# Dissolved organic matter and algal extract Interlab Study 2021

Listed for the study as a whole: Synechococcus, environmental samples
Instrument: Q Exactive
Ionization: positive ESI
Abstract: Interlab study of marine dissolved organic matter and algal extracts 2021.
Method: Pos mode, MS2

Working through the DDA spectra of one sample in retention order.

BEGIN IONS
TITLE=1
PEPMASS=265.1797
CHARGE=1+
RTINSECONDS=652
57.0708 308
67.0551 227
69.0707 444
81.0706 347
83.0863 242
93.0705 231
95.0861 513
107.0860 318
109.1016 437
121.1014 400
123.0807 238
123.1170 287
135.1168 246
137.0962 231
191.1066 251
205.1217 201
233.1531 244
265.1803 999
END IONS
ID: Level 3: related to the [M+H-H2O]+ ion of 2-Methyl-6-methylidene-9-propan-2-yl-11-oxatricyclo[6.2.1.01,5]undecan-8-ol, C=C1CC2(O)OC3(CC2C(C)C)C(C)CCC13, with +CH2O2 (+46.0055 Da). That gives C16H25O3+. The scaffold is a hypothesis.
Peak formulas, by exact mass: 57.0708 = C4H9+ | 67.0551 = C5H7+ (C11H18O3 lost) | 69.0707 = C5H9+ (C11H16O3 lost) | 81.0706 = C6H9+ (C10H16O3 lost) | 83.0863 = C6H11+ (C10H14O3 lost) | 93.0705 = C7H9+ (C9H16O3 lost) | 95.0861 = C7H11+ (C9H14O3 lost) | 107.0860 = C8H11+ (C8H14O3 lost) | 109.1016 = C8H13+ (C8H12O3 lost) | 123.1170 = C9H15+ (C7H10O3 lost) | 135.1168 = C10H15+ (C6H10O3 lost) | 137.0962 = C9H13O+ (C7H12O2 lost) | 191.1066 = C12H15O2+ (C4H10O lost) | 265.1803 = C16H25O3+ precursor

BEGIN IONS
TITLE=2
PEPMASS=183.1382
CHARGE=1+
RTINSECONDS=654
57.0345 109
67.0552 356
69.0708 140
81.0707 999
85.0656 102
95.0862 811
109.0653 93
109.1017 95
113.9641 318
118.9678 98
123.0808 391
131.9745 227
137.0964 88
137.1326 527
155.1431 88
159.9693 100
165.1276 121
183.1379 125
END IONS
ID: Likely formula C11H18O2 ([M+H]+, ion C11H19O2+). Confidence 0.82.
Peak formulas, by exact mass: 57.0345 = C3H5O+ (C8H14O lost) | 67.0552 = C5H7+ (C6H12O2 lost) | 69.0708 = C5H9+ (C6H10O2 lost) | 81.0707 = C6H9+ (C5H10O2 lost) | 85.0656 = C5H9O+ (C6H10O lost) | 95.0862 = C7H11+ (C4H8O2 lost) | 109.0653 = C7H9O+ (C4H10O lost) | 109.1017 = C8H13+ (C3H6O2 lost) | 137.0964 = C9H13O+ (C2H6O lost) | 137.1326 = C10H17+ (CH2O2 lost) | 155.1431 = C10H19O+ (CO lost) | 165.1276 = C11H17O+ (H2O lost) | 183.1379 = C11H19O2+ precursor

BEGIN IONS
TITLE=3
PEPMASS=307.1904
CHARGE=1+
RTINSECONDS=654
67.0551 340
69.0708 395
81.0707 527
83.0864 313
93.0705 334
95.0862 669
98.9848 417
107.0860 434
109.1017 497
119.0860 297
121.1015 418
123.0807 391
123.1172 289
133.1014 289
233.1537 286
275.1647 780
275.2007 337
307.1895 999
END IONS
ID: Composition C18H27O4+; not identified further. Confidence 1.00.
Peak formulas, by exact mass: 67.0551 = C5H7+ | 69.0708 = C5H9+ | 81.0707 = C6H9+ | 83.0864 = C6H11+ | 93.0705 = C7H9+ | 95.0862 = C7H11+ | 107.0860 = C8H11+ | 109.1017 = C8H13+ (C10H14O4 lost) | 119.0860 = C9H11+ (C9H16O4 lost) | 123.1172 = C9H15+ (C9H12O4 lost) | 233.1537 = C15H21O2+ (C3H6O2 lost) | 275.1647 = C17H23O3+ (CH4O lost) | 307.1895 = C18H27O4+ precursor

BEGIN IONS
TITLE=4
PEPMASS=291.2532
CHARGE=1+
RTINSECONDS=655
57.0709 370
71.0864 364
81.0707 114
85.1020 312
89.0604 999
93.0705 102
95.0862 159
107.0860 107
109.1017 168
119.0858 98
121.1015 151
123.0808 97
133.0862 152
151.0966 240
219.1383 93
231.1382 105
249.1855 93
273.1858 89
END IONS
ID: Likely formula C16H34O4 ([M+H]+, ion C16H35O4+). Class: Organooxygen compounds. Confidence 0.97.
Peak formulas, by exact mass: 57.0709 = C4H9+ | 71.0864 = C5H11+ | 81.0707 = C6H9+ | 85.1020 = C6H13+ | 93.0705 = C7H9+ (C9H26O4 lost) | 95.0862 = C7H11+ (C9H24O4 lost) | 107.0860 = C8H11+ (C8H24O4 lost) | 109.1017 = C8H13+ (C8H22O4 lost) | 119.0858 = C9H11+ (C7H24O4 lost) | 151.0966 = C6H15O4+ (C10H20 lost)
Possible structures for C16H34O4 [M+H]+ (probability): 2-[2-(2-decoxyethoxy)ethoxy]ethanol, CCCCCCCCCCOCCOCCOCCO, p=43% | something else, p=57%

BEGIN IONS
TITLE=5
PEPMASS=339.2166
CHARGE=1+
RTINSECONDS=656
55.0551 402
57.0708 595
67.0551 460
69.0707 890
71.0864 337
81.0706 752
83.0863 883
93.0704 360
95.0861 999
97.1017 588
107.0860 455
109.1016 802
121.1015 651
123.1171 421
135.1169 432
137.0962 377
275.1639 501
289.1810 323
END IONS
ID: Composition C19H31O5+; not identified further. Confidence 0.99.
Peak formulas, by exact mass: 55.0551 = C4H7+ | 57.0708 = C4H9+ | 67.0551 = C5H7+ | 69.0707 = C5H9+ | 71.0864 = C5H11+ | 81.0706 = C6H9+ | 83.0863 = C6H11+ | 93.0704 = C7H9+ | 95.0861 = C7H11+ | 97.1017 = C7H13+ | 107.0860 = C8H11+ | 109.1016 = C8H13+ | 123.1171 = C9H15+ | 135.1169 = C10H15+ | 137.0962 = C9H13O+ | 275.1639 = C17H23O3+ (C2H8O2 lost) | 289.1810 = C18H25O3+ (CH6O2 lost)

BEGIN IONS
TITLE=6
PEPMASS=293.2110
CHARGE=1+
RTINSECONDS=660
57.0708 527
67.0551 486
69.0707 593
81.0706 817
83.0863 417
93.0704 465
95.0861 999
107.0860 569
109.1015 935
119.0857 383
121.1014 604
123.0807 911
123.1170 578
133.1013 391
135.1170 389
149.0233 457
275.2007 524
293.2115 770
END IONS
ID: Best ion formula, uncertain: C18H29O3+. Confidence 0.80.
Peak formulas, by exact mass: 57.0708 = C4H9+ | 67.0551 = C5H7+ | 69.0707 = C5H9+ | 81.0706 = C6H9+ | 83.0863 = C6H11+ | 93.0704 = C7H9+ | 95.0861 = C7H11+ (C11H18O3 lost) | 107.0860 = C8H11+ (C10H18O3 lost) | 109.1015 = C8H13+ (C10H16O3 lost) | 119.0857 = C9H11+ (C9H18O3 lost) | 123.1170 = C9H15+ (C9H14O3 lost) | 135.1170 = C10H15+ (C8H14O3 lost) | 275.2007 = C18H27O2+ (H2O lost) | 293.2115 = C18H29O3+ precursor

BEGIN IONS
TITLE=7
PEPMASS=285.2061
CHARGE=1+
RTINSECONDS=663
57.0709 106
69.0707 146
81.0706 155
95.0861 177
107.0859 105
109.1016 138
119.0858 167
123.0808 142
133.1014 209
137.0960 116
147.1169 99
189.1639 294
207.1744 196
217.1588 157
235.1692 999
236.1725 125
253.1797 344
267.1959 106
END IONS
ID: Likely formula C16H28O4 ([M+H]+, ion C16H29O4+). Confidence 0.84.
Peak formulas, by exact mass: 57.0709 = C4H9+ | 69.0707 = C5H9+ | 81.0706 = C6H9+ | 95.0861 = C7H11+ (C9H18O4 lost) | 107.0859 = C8H11+ (C8H18O4 lost) | 109.1016 = C8H13+ (C8H16O4 lost) | 119.0858 = C9H11+ (C7H18O4 lost) | 137.0960 = C9H13O+ (C7H16O3 lost) | 147.1169 = C11H15+ (C5H14O4 lost) | 189.1639 = C14H21+ (C2H8O4 lost) | 207.1744 = C14H23O+ (C2H6O3 lost) | 217.1588 = C15H21O+ (CH8O3 lost) | 235.1692 = C15H23O2+ (CH6O2 lost) | 253.1797 = C15H25O3+ (CH4O lost) | 267.1959 = C16H27O3+ (H2O lost)

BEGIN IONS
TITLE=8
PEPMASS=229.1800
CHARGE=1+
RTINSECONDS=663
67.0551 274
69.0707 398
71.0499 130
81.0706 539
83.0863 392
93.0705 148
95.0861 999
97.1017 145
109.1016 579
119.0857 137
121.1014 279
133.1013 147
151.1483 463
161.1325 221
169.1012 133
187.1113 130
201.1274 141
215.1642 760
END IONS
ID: Likely formula C13H24O3 ([M+H]+, ion C13H25O3+). Confidence 0.92.
Peak formulas, by exact mass: 67.0551 = C5H7+ (C8H18O3 lost) | 69.0707 = C5H9+ (C8H16O3 lost) | 71.0499 = C4H7O+ (C9H18O2 lost) | 81.0706 = C6H9+ (C7H16O3 lost) | 83.0863 = C6H11+ (C7H14O3 lost) | 93.0705 = C7H9+ (C6H16O3 lost) | 95.0861 = C7H11+ (C6H14O3 lost) | 97.1017 = C7H13+ (C6H12O3 lost) | 109.1016 = C8H13+ (C5H12O3 lost) | 119.0857 = C9H11+ (C4H14O3 lost) | 151.1483 = C11H19+ (C2H6O3 lost) | 161.1325 = C12H17+ (CH8O3 lost) | 215.1642 = C12H23O3+ (CH2 lost)

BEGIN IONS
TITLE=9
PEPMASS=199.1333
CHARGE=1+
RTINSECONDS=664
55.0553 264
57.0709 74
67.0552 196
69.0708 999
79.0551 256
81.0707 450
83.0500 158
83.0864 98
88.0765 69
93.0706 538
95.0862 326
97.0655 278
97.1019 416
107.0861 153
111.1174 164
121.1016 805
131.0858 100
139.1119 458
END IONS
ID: Composition C11H19O3+; not identified further. Confidence 1.00.
Peak formulas, by exact mass: 55.0553 = C4H7+ (C7H12O3 lost) | 57.0709 = C4H9+ (C7H10O3 lost) | 67.0552 = C5H7+ (C6H12O3 lost) | 69.0708 = C5H9+ (C6H10O3 lost) | 79.0551 = C6H7+ (C5H12O3 lost) | 81.0707 = C6H9+ (C5H10O3 lost) | 83.0500 = C5H7O+ (C6H12O2 lost) | 83.0864 = C6H11+ (C5H8O3 lost) | 93.0706 = C7H9+ (C4H10O3 lost) | 95.0862 = C7H11+ (C4H8O3 lost) | 97.0655 = C6H9O+ (C5H10O2 lost) | 97.1019 = C7H13+ (C4H6O3 lost) | 107.0861 = C8H11+ (C3H8O3 lost) | 111.1174 = C8H15+ (C3H4O3 lost) | 131.0858 = C10H11+ (CH8O3 lost) | 139.1119 = C9H15O+ (C2H4O2 lost)

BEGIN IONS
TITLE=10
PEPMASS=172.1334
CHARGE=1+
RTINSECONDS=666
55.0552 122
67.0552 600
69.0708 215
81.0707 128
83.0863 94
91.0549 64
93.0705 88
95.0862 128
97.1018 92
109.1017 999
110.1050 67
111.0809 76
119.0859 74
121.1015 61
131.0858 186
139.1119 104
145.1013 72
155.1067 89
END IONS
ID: Composition C9H18NO2+; not identified further. Confidence 1.00.
Peak formulas, by exact mass: 55.0552 = C4H7+ (C5H11NO2 lost) | 67.0552 = C5H7+ (C4H11NO2 lost) | 69.0708 = C5H9+ (C4H9NO2 lost) | 81.0707 = C6H9+ (C3H9NO2 lost) | 83.0863 = C6H11+ (C3H7NO2 lost) | 91.0549 = C7H7+ (C2H11NO2 lost) | 93.0705 = C7H9+ (C2H9NO2 lost) | 95.0862 = C7H11+ (C2H7NO2 lost) | 97.1018 = C7H13+ (C2H5NO2 lost) | 109.1017 = C8H13+ (CH5NO2 lost) | 111.0809 = C7H11O+ (C2H7NO lost) | 119.0859 = C9H11+ (2 H2O + NH3 lost) | 155.1067 = C9H15O2+ (NH3 lost)

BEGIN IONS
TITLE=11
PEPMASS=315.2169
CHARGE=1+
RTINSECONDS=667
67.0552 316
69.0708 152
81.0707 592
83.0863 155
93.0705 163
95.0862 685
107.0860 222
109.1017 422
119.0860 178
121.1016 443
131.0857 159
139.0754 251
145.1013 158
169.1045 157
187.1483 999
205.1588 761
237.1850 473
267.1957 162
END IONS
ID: Likely formula C17H30O5 ([M+H]+, ion C17H31O5+). Confidence 0.98.
Peak formulas, by exact mass: 67.0552 = C5H7+ | 69.0708 = C5H9+ | 81.0707 = C6H9+ | 83.0863 = C6H11+ | 93.0705 = C7H9+ | 95.0862 = C7H11+ | 107.0860 = C8H11+ | 109.1017 = C8H13+ | 119.0860 = C9H11+ (C8H20O5 lost) | 131.0857 = C10H11+ (C7H20O5 lost) | 139.0754 = C8H11O2+ (C9H20O3 lost) | 145.1013 = C11H13+ (C6H18O5 lost) | 187.1483 = C14H19+ (C3H12O5 lost) | 205.1588 = C14H21O+ (C3H10O4 lost) | 237.1850 = C15H25O2+ (C2H6O3 lost) | 267.1957 = C16H27O3+ (CH4O2 lost)

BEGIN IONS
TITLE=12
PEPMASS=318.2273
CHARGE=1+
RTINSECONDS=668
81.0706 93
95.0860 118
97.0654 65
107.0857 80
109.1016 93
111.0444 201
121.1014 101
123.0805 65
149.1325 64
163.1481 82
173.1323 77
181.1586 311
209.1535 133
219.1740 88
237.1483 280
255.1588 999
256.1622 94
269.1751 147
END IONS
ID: Likely formula C16H28O5 ([M+NH4]+, ion C16H32NO5+). Confidence 0.96.
Peak formulas, by exact mass: 81.0706 = C6H9+ | 95.0860 = C7H11+ | 97.0654 = C6H9O+ | 107.0857 = C8H11+ | 109.1016 = C8H13+ | 111.0444 = C6H7O2+ | 149.1325 = C11H17+ (C5H15NO5 lost) | 163.1481 = C12H19+ (C4H13NO5 lost) | 173.1323 = C13H17+ (C3H15NO5 lost) | 181.1586 = C12H21O+ (C4H11NO4 lost) | 209.1535 = C13H21O2+ (C3H11NO3 lost) | 219.1740 = C15H23O+ (CH9NO4 lost) | 237.1483 = C14H21O3+ (C2H11NO2 lost) | 255.1588 = C14H23O4+ (C2H9NO lost) | 269.1751 = C15H25O4+ (CH7NO lost)

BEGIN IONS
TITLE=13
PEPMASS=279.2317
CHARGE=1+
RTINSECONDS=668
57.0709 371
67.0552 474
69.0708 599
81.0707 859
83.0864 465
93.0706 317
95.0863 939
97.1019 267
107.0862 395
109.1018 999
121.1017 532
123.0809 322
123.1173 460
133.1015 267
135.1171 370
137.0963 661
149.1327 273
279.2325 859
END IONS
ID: Composition C18H31O2+; not identified further. May be an in-source fragment. Confidence 1.00.
Peak formulas, by exact mass: 57.0709 = C4H9+ | 67.0552 = C5H7+ | 69.0708 = C5H9+ | 81.0707 = C6H9+ (C12H22O2 lost) | 83.0864 = C6H11+ (C12H20O2 lost) | 93.0706 = C7H9+ (C11H22O2 lost) | 95.0863 = C7H11+ (C11H20O2 lost) | 97.1019 = C7H13+ (C11H18O2 lost) | 107.0862 = C8H11+ (C10H20O2 lost) | 109.1018 = C8H13+ (C10H18O2 lost) | 123.1173 = C9H15+ (C9H16O2 lost) | 135.1171 = C10H15+ (C8H16O2 lost) | 137.0963 = C9H13O+ (C9H18O lost) | 149.1327 = C11H17+ (C7H14O2 lost) | 279.2325 = C18H31O2+ precursor

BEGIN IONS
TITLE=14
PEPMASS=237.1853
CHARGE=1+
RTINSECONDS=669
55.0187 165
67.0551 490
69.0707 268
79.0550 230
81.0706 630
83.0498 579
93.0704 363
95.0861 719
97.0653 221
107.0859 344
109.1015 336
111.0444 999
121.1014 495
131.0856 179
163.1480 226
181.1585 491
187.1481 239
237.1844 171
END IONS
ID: Composition C15H25O2+; not identified further. Confidence 1.00.
Peak formulas, by exact mass: 55.0187 = C3H3O+ (C12H22O lost) | 67.0551 = C5H7+ (C10H18O2 lost) | 69.0707 = C5H9+ (C10H16O2 lost) | 79.0550 = C6H7+ (C9H18O2 lost) | 81.0706 = C6H9+ (C9H16O2 lost) | 83.0498 = C5H7O+ (C10H18O lost) | 93.0704 = C7H9+ (C8H16O2 lost) | 95.0861 = C7H11+ (C8H14O2 lost) | 97.0653 = C6H9O+ (C9H16O lost) | 107.0859 = C8H11+ (C7H14O2 lost) | 109.1015 = C8H13+ (C7H12O2 lost) | 111.0444 = C6H7O2+ (C9H18 lost) | 163.1480 = C12H19+ (C3H6O2 lost) | 181.1585 = C12H21O+ (C3H4O lost) | 187.1481 = C14H19+ (CH6O2 lost) | 237.1844 = C15H25O2+ precursor

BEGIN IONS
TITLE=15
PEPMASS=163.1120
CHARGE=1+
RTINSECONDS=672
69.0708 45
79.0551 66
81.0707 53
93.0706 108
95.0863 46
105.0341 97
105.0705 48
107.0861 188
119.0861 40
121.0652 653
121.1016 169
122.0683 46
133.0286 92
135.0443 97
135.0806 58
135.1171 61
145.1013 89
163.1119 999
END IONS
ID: Composition C11H15O+; not identified further. Confidence 1.00.
Peak formulas, by exact mass: 69.0708 = C5H9+ (C6H6O lost) | 79.0551 = C6H7+ (C5H8O lost) | 81.0707 = C6H9+ (C5H6O lost) | 93.0706 = C7H9+ (C4H6O lost) | 95.0863 = C7H11+ (C4H4O lost) | 105.0341 = C7H5O+ (C4H10 lost) | 105.0705 = C8H9+ (C3H6O lost) | 107.0861 = C8H11+ (C3H4O lost) | 119.0861 = C9H11+ (C2H4O lost) | 121.0652 = C8H9O+ (C3H6 lost) | 135.0806 = C9H11O+ (C2H4 lost) | 135.1171 = C10H15+ (CO lost) | 145.1013 = C11H13+ (H2O lost) | 163.1119 = C11H15O+ precursor

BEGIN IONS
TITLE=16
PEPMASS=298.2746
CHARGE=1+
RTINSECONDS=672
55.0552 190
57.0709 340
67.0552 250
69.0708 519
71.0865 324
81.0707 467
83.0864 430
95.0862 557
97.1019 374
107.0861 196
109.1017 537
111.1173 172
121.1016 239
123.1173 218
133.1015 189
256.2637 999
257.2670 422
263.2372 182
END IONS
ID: Composition C18H36NO2+; not identified further. Confidence 0.93.
Peak formulas, by exact mass: 55.0552 = C4H7+ | 57.0709 = C4H9+ | 67.0552 = C5H7+ | 69.0708 = C5H9+ | 71.0865 = C5H11+ | 81.0707 = C6H9+ | 83.0864 = C6H11+ | 95.0862 = C7H11+ | 97.1019 = C7H13+ | 107.0861 = C8H11+ (C10H25NO2 lost) | 109.1017 = C8H13+ (C10H23NO2 lost) | 111.1173 = C8H15+ (C10H21NO2 lost) | 123.1173 = C9H15+ (C9H21NO2 lost) | 256.2637 = C16H34NO+ (C2H2O lost) | 263.2372 = C18H31O+ (H2O + NH3 lost)

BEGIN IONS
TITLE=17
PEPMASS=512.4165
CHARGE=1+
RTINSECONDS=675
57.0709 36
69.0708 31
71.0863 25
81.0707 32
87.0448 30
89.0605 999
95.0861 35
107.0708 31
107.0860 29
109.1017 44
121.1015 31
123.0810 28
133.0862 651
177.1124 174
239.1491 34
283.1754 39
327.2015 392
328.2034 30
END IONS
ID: Likely formula C26H54O8 ([M+NH4]+, ion C26H58NO8+). Class: Organooxygen compounds. Confidence 0.93.
Peak formulas, by exact mass: 89.0605 = C4H9O2+ | 109.1017 = C8H13+ | 177.1124 = C8H17O4+ | 327.2015 = C14H31O8+ (C12H27N lost)
Possible structures for C26H54O8 [M+NH4]+ (probability): Dodecylheptaglycol, CCCCCCCCCCCCOCCOCCOCCOCCOCCOCCOCCO, p=30% | CCCCCCCCCCC(C)OCCOCCOCCOCCOCCOCCOCCO (in silico), p=5% | something else, p=65%

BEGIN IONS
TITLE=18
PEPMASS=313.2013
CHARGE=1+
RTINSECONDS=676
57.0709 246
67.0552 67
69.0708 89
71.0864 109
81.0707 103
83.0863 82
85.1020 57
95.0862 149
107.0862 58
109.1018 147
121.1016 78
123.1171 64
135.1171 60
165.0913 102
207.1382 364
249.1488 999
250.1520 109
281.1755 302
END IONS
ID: Likely formula C17H28O5 ([M+H]+, ion C17H29O5+). Confidence 0.99.
Peak formulas, by exact mass: 57.0709 = C4H9+ | 67.0552 = C5H7+ | 69.0708 = C5H9+ | 71.0864 = C5H11+ | 81.0707 = C6H9+ | 83.0863 = C6H11+ | 85.1020 = C6H13+ | 95.0862 = C7H11+ | 107.0862 = C8H11+ | 109.1018 = C8H13+ | 123.1171 = C9H15+ (C8H14O5 lost) | 135.1171 = C10H15+ (C7H14O5 lost) | 165.0913 = C10H13O2+ (C7H16O3 lost) | 207.1382 = C13H19O2+ (C4H10O3 lost) | 249.1488 = C15H21O3+ (C2H8O2 lost) | 281.1755 = C16H25O4+ (CH4O lost)

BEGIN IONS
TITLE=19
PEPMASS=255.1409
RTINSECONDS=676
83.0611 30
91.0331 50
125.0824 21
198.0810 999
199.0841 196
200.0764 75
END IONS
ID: Unknown.

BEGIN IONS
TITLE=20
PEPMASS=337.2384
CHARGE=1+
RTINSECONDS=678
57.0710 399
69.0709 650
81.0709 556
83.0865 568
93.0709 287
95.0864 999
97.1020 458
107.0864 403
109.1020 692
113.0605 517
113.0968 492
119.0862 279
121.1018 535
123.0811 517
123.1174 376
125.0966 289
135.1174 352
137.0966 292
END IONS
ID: Likely formula C20H32O4 ([M+H]+, ion C20H33O4+). Confidence 0.84.
Peak formulas, by exact mass: 57.0710 = C4H9+ | 69.0709 = C5H9+ | 81.0709 = C6H9+ | 83.0865 = C6H11+ | 93.0709 = C7H9+ | 95.0864 = C7H11+ | 97.1020 = C7H13+ | 107.0864 = C8H11+ | 109.1020 = C8H13+ | 113.0605 = C6H9O2+ | 113.0968 = C7H13O+ | 119.0862 = C9H11+ | 123.1174 = C9H15+ | 125.0966 = C8H13O+ | 135.1174 = C10H15+ | 137.0966 = C9H13O+

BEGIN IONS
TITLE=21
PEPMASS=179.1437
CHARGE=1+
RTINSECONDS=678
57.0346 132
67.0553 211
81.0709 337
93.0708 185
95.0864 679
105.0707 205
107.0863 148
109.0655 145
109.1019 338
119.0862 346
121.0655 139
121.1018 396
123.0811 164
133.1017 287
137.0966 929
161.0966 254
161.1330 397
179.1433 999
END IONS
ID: Composition C12H19O+; not identified further. Confidence 1.00.
Peak formulas, by exact mass: 57.0346 = C3H5O+ (C9H14 lost) | 67.0553 = C5H7+ (C7H12O lost) | 81.0709 = C6H9+ (C6H10O lost) | 93.0708 = C7H9+ (C5H10O lost) | 95.0864 = C7H11+ (C5H8O lost) | 105.0707 = C8H9+ (C4H10O lost) | 107.0863 = C8H11+ (C4H8O lost) | 109.0655 = C7H9O+ (C5H10 lost) | 109.1019 = C8H13+ (C4H6O lost) | 119.0862 = C9H11+ (C3H8O lost) | 121.0655 = C8H9O+ (C4H10 lost) | 137.0966 = C9H13O+ (C3H6 lost) | 161.1330 = C12H17+ (H2O lost) | 179.1433 = C12H19O+ precursor

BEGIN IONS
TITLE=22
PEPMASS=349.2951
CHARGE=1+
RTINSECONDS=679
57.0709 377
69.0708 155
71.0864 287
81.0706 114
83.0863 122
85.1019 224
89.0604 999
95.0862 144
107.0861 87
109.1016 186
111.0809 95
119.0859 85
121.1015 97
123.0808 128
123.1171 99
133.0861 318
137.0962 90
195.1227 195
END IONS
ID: Likely formula C19H40O5 ([M+H]+, ion C19H41O5+). Class: Organooxygen compounds. Confidence 0.99.
Peak formulas, by exact mass: 57.0709 = C4H9+ | 69.0708 = C5H9+ | 71.0864 = C5H11+ | 81.0706 = C6H9+ | 83.0863 = C6H11+ | 85.1019 = C6H13+ | 95.0862 = C7H11+ | 107.0861 = C8H11+ | 109.1016 = C8H13+ | 111.0809 = C7H11O+ | 119.0859 = C9H11+ | 123.1171 = C9H15+ | 137.0962 = C9H13O+ | 195.1227 = C8H19O5+ (C11H22 lost)
Possible structures for C19H40O5 [M+H]+ (probability): 2-[2-[2-(2-undecoxyethoxy)ethoxy]ethoxy]ethanol, CCCCCCCCCCCOCCOCCOCCOCCO, p=43% | something else, p=57%

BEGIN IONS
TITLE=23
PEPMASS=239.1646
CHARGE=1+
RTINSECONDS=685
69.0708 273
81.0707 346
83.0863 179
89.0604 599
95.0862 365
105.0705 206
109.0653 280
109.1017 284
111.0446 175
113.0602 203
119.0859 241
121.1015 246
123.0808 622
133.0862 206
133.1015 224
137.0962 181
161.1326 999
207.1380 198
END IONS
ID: Composition C14H23O3+; not identified further. Confidence 1.00.
Peak formulas, by exact mass: 69.0708 = C5H9+ (C9H14O3 lost) | 81.0707 = C6H9+ (C8H14O3 lost) | 83.0863 = C6H11+ (C8H12O3 lost) | 95.0862 = C7H11+ (C7H12O3 lost) | 105.0705 = C8H9+ (C6H14O3 lost) | 109.0653 = C7H9O+ (C7H14O2 lost) | 109.1017 = C8H13+ (C6H10O3 lost) | 111.0446 = C6H7O2+ (C8H16O lost) | 113.0602 = C6H9O2+ (C8H14O lost) | 119.0859 = C9H11+ (C5H12O3 lost) | 137.0962 = C9H13O+ (C5H10O2 lost) | 161.1326 = C12H17+ (C2H6O3 lost) | 207.1380 = C13H19O2+ (CH4O lost)

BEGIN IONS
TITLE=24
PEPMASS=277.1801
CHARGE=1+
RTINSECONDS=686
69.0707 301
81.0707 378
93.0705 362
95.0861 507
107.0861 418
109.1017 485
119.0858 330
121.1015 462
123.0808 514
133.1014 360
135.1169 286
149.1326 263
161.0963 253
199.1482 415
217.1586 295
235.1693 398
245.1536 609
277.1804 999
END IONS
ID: Composition C17H25O3+; not identified further. Confidence 1.00.
Peak formulas, by exact mass: 69.0707 = C5H9+ | 81.0707 = C6H9+ (C11H16O3 lost) | 93.0705 = C7H9+ (C10H16O3 lost) | 95.0861 = C7H11+ (C10H14O3 lost) | 107.0861 = C8H11+ (C9H14O3 lost) | 109.1017 = C8H13+ (C9H12O3 lost) | 119.0858 = C9H11+ (C8H14O3 lost) | 135.1169 = C10H15+ (C7H10O3 lost) | 149.1326 = C11H17+ (C6H8O3 lost) | 161.0963 = C11H13O+ (C6H12O2 lost) | 199.1482 = C15H19+ (C2H6O3 lost) | 217.1586 = C15H21O+ (C2H4O2 lost) | 235.1693 = C15H23O2+ (C2H2O lost) | 245.1536 = C16H21O2+ (CH4O lost) | 277.1804 = C17H25O3+ precursor

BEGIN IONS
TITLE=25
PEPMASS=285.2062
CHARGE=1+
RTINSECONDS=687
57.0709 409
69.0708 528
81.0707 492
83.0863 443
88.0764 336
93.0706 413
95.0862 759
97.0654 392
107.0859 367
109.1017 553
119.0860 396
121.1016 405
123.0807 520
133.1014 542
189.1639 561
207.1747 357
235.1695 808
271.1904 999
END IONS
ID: Composition C16H29O4+; not identified further. Confidence 1.00.
Peak formulas, by exact mass: 57.0709 = C4H9+ | 69.0708 = C5H9+ | 81.0707 = C6H9+ | 83.0863 = C6H11+ | 93.0706 = C7H9+ (C9H20O4 lost) | 95.0862 = C7H11+ (C9H18O4 lost) | 97.0654 = C6H9O+ (C10H20O3 lost) | 107.0859 = C8H11+ (C8H18O4 lost) | 109.1017 = C8H13+ (C8H16O4 lost) | 119.0860 = C9H11+ (C7H18O4 lost) | 189.1639 = C14H21+ (C2H8O4 lost) | 207.1747 = C14H23O+ (C2H6O3 lost) | 235.1695 = C15H23O2+ (CH6O2 lost) | 271.1904 = C15H27O4+ (CH2 lost)

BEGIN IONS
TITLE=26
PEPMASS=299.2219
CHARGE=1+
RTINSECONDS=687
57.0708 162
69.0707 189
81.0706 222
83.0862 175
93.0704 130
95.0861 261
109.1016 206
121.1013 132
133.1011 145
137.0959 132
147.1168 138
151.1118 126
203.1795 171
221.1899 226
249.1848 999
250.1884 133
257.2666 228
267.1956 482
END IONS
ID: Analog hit: Isorangiformic acid | CCCCCCCCCCCCCCC(C(=O)O)C(CC(=O)O)C(=O)OC | [M+H]+ | delta -88.0524 | -C4H8O2. That gives C17H30O4 ([M+H]+). The link is tentative.
Peak formulas, by exact mass: 57.0708 = C4H9+ | 69.0707 = C5H9+ | 81.0706 = C6H9+ | 83.0862 = C6H11+ | 93.0704 = C7H9+ | 95.0861 = C7H11+ | 109.1016 = C8H13+ (C9H18O4 lost) | 147.1168 = C11H15+ (C6H16O4 lost) | 203.1795 = C15H23+ (C2H8O4 lost) | 221.1899 = C15H25O+ (C2H6O3 lost) | 249.1848 = C16H25O2+ (CH6O2 lost) | 267.1956 = C16H27O3+ (CH4O lost)

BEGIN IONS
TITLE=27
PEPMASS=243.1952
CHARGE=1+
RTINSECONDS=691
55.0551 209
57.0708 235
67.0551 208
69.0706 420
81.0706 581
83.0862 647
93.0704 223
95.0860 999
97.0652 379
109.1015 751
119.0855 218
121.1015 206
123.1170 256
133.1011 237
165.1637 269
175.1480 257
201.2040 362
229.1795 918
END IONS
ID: Likely formula C14H26O3 ([M+H]+, ion C14H27O3+). Confidence 0.94.
Peak formulas, by exact mass: 55.0551 = C4H7+ (C10H20O3 lost) | 57.0708 = C4H9+ (C10H18O3 lost) | 67.0551 = C5H7+ (C9H20O3 lost) | 69.0706 = C5H9+ (C9H18O3 lost) | 81.0706 = C6H9+ (C8H18O3 lost) | 83.0862 = C6H11+ (C8H16O3 lost) | 93.0704 = C7H9+ (C7H18O3 lost) | 95.0860 = C7H11+ (C7H16O3 lost) | 97.0652 = C6H9O+ (C8H18O2 lost) | 109.1015 = C8H13+ (C6H14O3 lost) | 119.0855 = C9H11+ (C5H16O3 lost) | 123.1170 = C9H15+ (C5H12O3 lost) | 165.1637 = C12H21+ (C2H6O3 lost) | 175.1480 = C13H19+ (CH8O3 lost) | 229.1795 = C13H25O3+ (CH2 lost)
Possible structures for C14H26O3 [M+H]+ (probability): methyl 11-oxotridecanoate, CCC(=O)CCCCCCCCCC(=O)OC, p=13% | something else, p=87%

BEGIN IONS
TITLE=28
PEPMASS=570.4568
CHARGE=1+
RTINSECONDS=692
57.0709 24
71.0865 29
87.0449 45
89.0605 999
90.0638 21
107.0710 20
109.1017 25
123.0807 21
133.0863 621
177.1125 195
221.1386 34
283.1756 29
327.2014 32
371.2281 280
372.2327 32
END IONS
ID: Likely formula C29H60O9 ([M+NH4]+, ion C29H64NO9+). Class: Organooxygen compounds. Confidence 0.96.
Peak formulas, by exact mass: 87.0449 = C4H7O2+ | 89.0605 = C4H9O2+ | 177.1125 = C8H17O4+ | 371.2281 = C16H35O9+ (C13H29N lost)
Possible structures for C29H60O9 [M+NH4]+ (probability): CCCCCCCCCCCC(C)OCCOCCOCCOCCOCCOCCOCCOCCO, p=26% | CCCCCCCCCCCCCOCCOCCOCCOCCOCCOCCOCCOCCO, p=14% | CCCCCCCCCCC(CC)OCCOCCOCCOCCOCCOCCOCCOCCO (in silico), p=4% | CCCCCCC(CCCCCC)OCCOCCOCCOCCOCCOCCOCCOCCO (in silico), p=3% | something else, p=53%

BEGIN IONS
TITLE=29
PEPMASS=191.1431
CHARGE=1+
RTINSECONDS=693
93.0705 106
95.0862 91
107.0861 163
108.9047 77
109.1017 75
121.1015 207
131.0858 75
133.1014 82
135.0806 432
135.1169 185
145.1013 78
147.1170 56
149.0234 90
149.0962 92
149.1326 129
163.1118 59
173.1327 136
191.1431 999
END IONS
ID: Composition C13H19O+; not identified further. Confidence 1.00.
Peak formulas, by exact mass: 93.0705 = C7H9+ (C6H10O lost) | 95.0862 = C7H11+ (C6H8O lost) | 107.0861 = C8H11+ (C5H8O lost) | 109.1017 = C8H13+ (C5H6O lost) | 131.0858 = C10H11+ (C3H8O lost) | 135.0806 = C9H11O+ (C4H8 lost) | 135.1169 = C10H15+ (C3H4O lost) | 145.1013 = C11H13+ (C2H6O lost) | 147.1170 = C11H15+ (C2H4O lost) | 149.0962 = C10H13O+ (C3H6 lost) | 149.1326 = C11H17+ (C2H2O lost) | 163.1118 = C11H15O+ (C2H4 lost) | 173.1327 = C13H17+ (H2O lost) | 191.1431 = C13H19O+ precursor
